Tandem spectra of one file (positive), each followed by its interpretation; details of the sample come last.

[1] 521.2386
# abundant (over 25%)
261.123 [C14H17N2O3+]
# less abundant (5 to 25%)
262.126,136.074 [C8H10NO+],155.081 [C7H11N2O2+],233.128 [C13H17N2O2+]
ID: The ion is C28H33N4O6+. Confidence 1.00. Retention 1.9 min.

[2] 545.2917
# abundant (over 25%)
244.130,283.107 [C16H15N2O3+]
# less abundant (5 to 25%)
147.075 [C5H11N2O3+],230.113 [C9H16N3O4+],284.109,245.130,227.105,345.180,226.121 [C15H16NO+],189.086 [C7H13N2O4+]
ID: Likely formula C23H40N6O9 ([M+H]+, ion C23H41N6O9+). Confidence 0.98. Retention 1.9 min.

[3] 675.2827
# abundant (over 25%)
344.182,227.103,199.108 [C9H15N2O3+],475.170,346.123,244.129,245.076
# less abundant (5 to 25%)
229.117,431.216,322.114
ID: Likely formula C27H42N6O14 ([M+H]+, ion C27H43N6O14+). Class: Polypeptides. Confidence 0.98. Retention 2.0 min.

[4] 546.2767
# abundant (over 25%)
187.072 [C7H11N2O4+],300.156,247.129 [C10H19N2O5+],159.076 [C6H11N2O3+],185.164 [C10H21N2O+],86.095 [C5H12N+]
# less abundant (5 to 25%)
148.058,272.161,213.159 [C11H21N2O2+],399.222
ID: Likely formula C23H39N5O10 ([M+H]+, ion C23H40N5O10+). Confidence 1.00. Retention 2.1 min.

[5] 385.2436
# abundant (over 25%)
183.148 [C10H19N2O+],286.179,211.145 [C11H19N2O2+]
# less abundant (5 to 25%)
189.123 [C8H17N2O3+],197.130 [C15H17+],169.133 [C9H17N2O+],287.181,184.151,385.248
# low abundance (up to 5%)
212.148
ID: Likely formula C18H32N4O5 ([M+H]+, ion C18H33N4O5+). Class: Polypeptides. Confidence 1.00. Retention 2.1 min.
Possible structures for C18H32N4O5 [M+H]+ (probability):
CC(C)CC(NC(=O)C1CCCN1C(=O)C(N)C(C)C)C(=O)NCC(=O)O (in silico) (17%)
CCC(C)C(NC(=O)C1CCCN1C(=O)C(N)C(C)C)C(=O)NCC(=O)O (in silico) (5%)
none of these (78%)

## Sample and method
Organism: Staphylococcus aureus
Acquired on: impact
Study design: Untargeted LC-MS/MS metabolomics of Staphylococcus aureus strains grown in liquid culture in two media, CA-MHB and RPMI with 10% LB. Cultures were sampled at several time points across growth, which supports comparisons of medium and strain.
Strain: D592
Time: 1.50 h
Method: positive polarity, MS2
Medium: CA-MHB
Dataset: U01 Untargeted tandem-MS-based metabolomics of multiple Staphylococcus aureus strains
